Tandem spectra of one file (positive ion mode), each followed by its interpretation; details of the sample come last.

{"spectrum_id": "S1", "pepmass": 189.1122, "precursor_charge": "1+", "mz_values": [55.0183,55.0548,67.0546,69.0339,69.0703,79.0545,81.0701,83.0493,83.0857,84.0890,93.0700,97.1013,98.1046,107.0856,111.0805,125.0962,126.0995,135.0805,143.1068,153.0911,171.1019,189.1122], "intensity_values": [2,25,10,8,5,7,8,3,33,2,5,100,8,21,3,99,10,7,6,5,8,38], "ann": ["","C4H7+","C5H7+","C4H5O+","C5H9+","C6H7+","C6H9+","","C6H11+","","C7H9+","C7H13+","","C8H11+","","C8H13O+","","C9H11O+","C8H15O2+","C9H13O2+","C9H15O3+","precursor"]}
Call: The ion is C9H17O4+. Likely class: Fatty Acyls. Eluted at 2.3 min.

{"spectrum_id": "S2", "pepmass": 258.2064, "precursor_charge": "1+", "mz_values": [71.0495,73.0287,81.0701,93.0700,95.0856,97.0649,99.0441,109.0649,109.1013,119.0856,123.0805,125.0961,127.0754,137.0962,165.0912,183.1015,199.1329,200.1363,205.1225,223.1329,258.2063], "intensity_values": [3,2,5,3,5,13,6,3,3,3,4,2,2,4,8,2,100,13,4,4,51], "ann": ["","","C6H9+","","C7H11+","C6H9O+","C5H7O2+","","","","C8H11O+","","","","","","C11H19O3+","","","","precursor"]}
Call: The ion is C14H28NO3+. Eluted at 2.3 min.
Possible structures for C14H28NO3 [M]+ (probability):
  CC(=O)CCCCCCC(=O)OCC[N+](C)(C)C (in silico) (12%)
  C[N+](C)(C)CCOC(=O)CCCCCCCC=O (in silico) (5%)
  not listed (83%)

{"spectrum_id": "S3", "pepmass": 185.0810, "precursor_charge": "1+", "mz_values": [56.9653,69.0703,71.0495,71.0859,79.0545,81.0701,83.0858,84.9599,85.0651,87.0806,93.0700,95.0493,95.0856,97.0650,99.0806,100.0837,105.0336,107.0857,109.0650,109.1012,111.0806,119.0017,121.1013,124.0475,125.0599,125.0963,139.1118,149.0964,149.1326,153.0548,154.0626,163.0280,167.1070,167.1433,170.0578,185.0811], "intensity_values": [13,8,32,6,8,11,9,27,6,13,12,7,20,12,100,7,40,28,7,12,17,12,22,7,43,12,8,7,21,97,27,32,14,17,6,40], "ann": ["","C5H9+","C4H7O+","C5H11+","C6H7+","C6H9+","C6H11+","","C5H9O+","C5H11O+","C7H9+","C6H7O+","C7H11+","C6H9O+","C6H11O+","","C7H5O+","C8H11+","C7H9O+","","C7H11O+","","","","C7H9O2+","","","","","C8H9O3+","C8H10O3+•","","","","","precursor"]}
Call: Ion C9H13O4+, likely [M+H]+ of C9H12O4; structure open. Eluted at 2.4 min.

{"spectrum_id": "S4", "pepmass": 497.1630, "precursor_charge": "1+", "mz_values": [85.0284,87.0443,89.0599,107.0493,108.0526,125.0210,126.0288,133.0654,133.0861,137.0598,140.0681,145.0494,147.0805,151.0390,153.0528,161.0969,162.0289,167.0696,169.0475,177.1122,181.0498,187.1115,213.0735,255.0840,281.1538,325.0904,341.1241,357.1164,358.1205,367.0990,437.1423,438.1466,497.1634], "intensity_values": [1,5,3,10,1,2,1,2,2,1,1,1,1,2,1,1,3,1,5,1,4,2,6,2,1,1,1,6,1,2,4,1,100], "ann": ["C4H5O2+","C4H7O2+","C4H9O2+","C7H7O+","","C4H6NaO3+","","C9H9O+","C6H13O3+","C8H9O2+","","C6H9O4+","C10H11O+","C8H7O3+","C6H10NaO3+","C11H13O+","C7H7NaO3+•","C9H11O3+","C6H10NaO4+","C8H17O4+","C9H9O4+","C13H15O+","C8H14NaO5+","C10H16NaO6+","C19H21O2+","","C16H21O8+","","","C15H20NaO9+","C19H26NaO10+","","precursor"]}
Call: Ion C21H30NaO12+, likely [M+Na]+ of C21H30O12; structure open. Eluted at 2.3 min.

{"spectrum_id": "S5", "pepmass": 492.2078, "precursor_charge": "1+", "mz_values": [71.0495,85.0650,113.0598,127.0754,131.0703,145.0860,146.0894,161.0597,181.0497,191.0914,249.0757,275.1125], "intensity_values": [11,2,4,18,6,100,7,3,5,4,3,3], "ann": ["C4H7O+","","C6H9O2+","C7H11O2+","C6H11O3+","C7H13O3+","","","C9H9O4+","C8H15O5+","",""]}
Call: Ion C21H34NO12+, likely [M+NH4]+ of C21H30O12; structure open. Eluted at 2.3 min.

{"spectrum_id": "S6", "pepmass": 211.1694, "precursor_charge": "1+", "mz_values": [55.0548,57.0340,67.0546,69.0338,69.0702,71.0495,81.0701,83.0493,83.0857,93.0700,95.0856,99.0441,99.0805,105.0336,105.0699,107.0856,109.0649,109.1013,110.1046,119.0856,121.1012,123.0805,123.1168,133.1012,135.1168,136.1203,137.0961,149.0599,149.1326,150.0633,151.1119,151.1482,153.0912,167.0704,175.1482,193.1587], "intensity_values": [6,20,8,6,13,5,15,13,9,11,34,8,5,13,7,20,14,100,10,27,13,15,11,24,87,10,20,20,8,7,12,16,6,10,31,25], "ann": ["C4H7+","C3H5O+","C5H7+","C4H5O+","C5H9+","C4H7O+","C6H9+","C5H7O+","C6H11+","C7H9+","C7H11+","C5H7O2+","C6H11O+","","C8H9+","C8H11+","C7H9O+","C8H13+","","","C9H13+","C8H11O+","C9H15+","C10H13+","C10H15+","","C9H13O+","","C11H17+","","C10H15O+","C11H19+","C9H13O2+","","C13H19+","C13H21O+"]}
Call: The ion is C13H23O2+. Eluted at 2.3 min.

{"spectrum_id": "S7", "pepmass": 423.1291, "precursor_charge": "1+", "mz_values": [59.0497,89.0598,95.0494,97.0647,99.0440,109.0648,111.0439,123.0434,123.0804,125.0597,125.0962,137.0600,149.0600,151.0393,151.0755,153.0548,155.0704,165.0547,166.0620,167.0703,177.0550,179.0699,180.0781,181.0497,182.0534,183.0653,193.0497,197.0445,197.0809,207.0656,208.0731,209.0790,225.0761,226.0837,251.1259,405.1851], "intensity_values": [10,13,10,8,10,11,7,20,8,7,7,20,10,8,7,18,22,27,7,30,9,11,20,100,12,14,14,45,12,20,87,22,38,49,8,8], "ann": ["C3H7O+","C4H9O2+","C6H7O+","C6H9O+","C5H7O2+","C7H9O+","C6H7O2+","C7H7O2+","C8H11O+","C7H9O2+","C8H13O+","C8H9O2+","C9H9O2+","C8H7O3+","C9H11O2+","C8H9O3+","C8H11O3+","C9H9O3+","","C9H11O3+","C10H9O3+","C10H11O3+","C10H12O3+•","C9H9O4+","","C9H11O4+","C10H9O4+","C9H9O5+","C10H13O4+","C11H11O4+","C11H12O4+•","","C11H13O5+","C11H14O5+•","",""]}
Call: Ion C20H23O10+, likely [M+H]+ of C20H22O10; structure open. Eluted at 2.4 min.
Possible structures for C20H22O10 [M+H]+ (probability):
  COc1cc(C(=O)C(CO)Oc2c(OC)cc(C(=O)O)cc2OC)cc(OC)c1O (47%)
  not listed (53%)

{"spectrum_id": "S8", "pepmass": 612.2659, "precursor_charge": "1+", "mz_values": [111.0441,125.0600,151.0392,152.0424,169.0497,181.0498,193.0864,247.1328,265.1434,266.1465,295.0806,313.0915], "intensity_values": [4,3,100,7,17,5,3,4,28,4,5,13], "ann": ["C6H7O2+","","C8H7O3+","","C8H9O4+","C9H9O4+","","C15H19O3+","C15H21O4+","","C14H15O7+","C14H17O8+"]}
Call: Ion C29H42NO13+, likely [M+NH4]+ of C29H38O13; structure open. Eluted at 2.4 min.
Possible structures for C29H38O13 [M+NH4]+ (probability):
  COc1cc(C(=O)OCC2OC(OC3CC4(C)COC(C)(C3)C4(O)C=CC(C)=CC(=O)O)C(O)C(O)C2O)ccc1O (44%)
  not listed (56%)

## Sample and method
Source: Homo sapiens
Instrument: Q Exactive
Sample: method: C18 reverse phase, positive ESI, Q Exactive; material: arm skin swab; time: day 4; extract: ethanol-water (9:1)
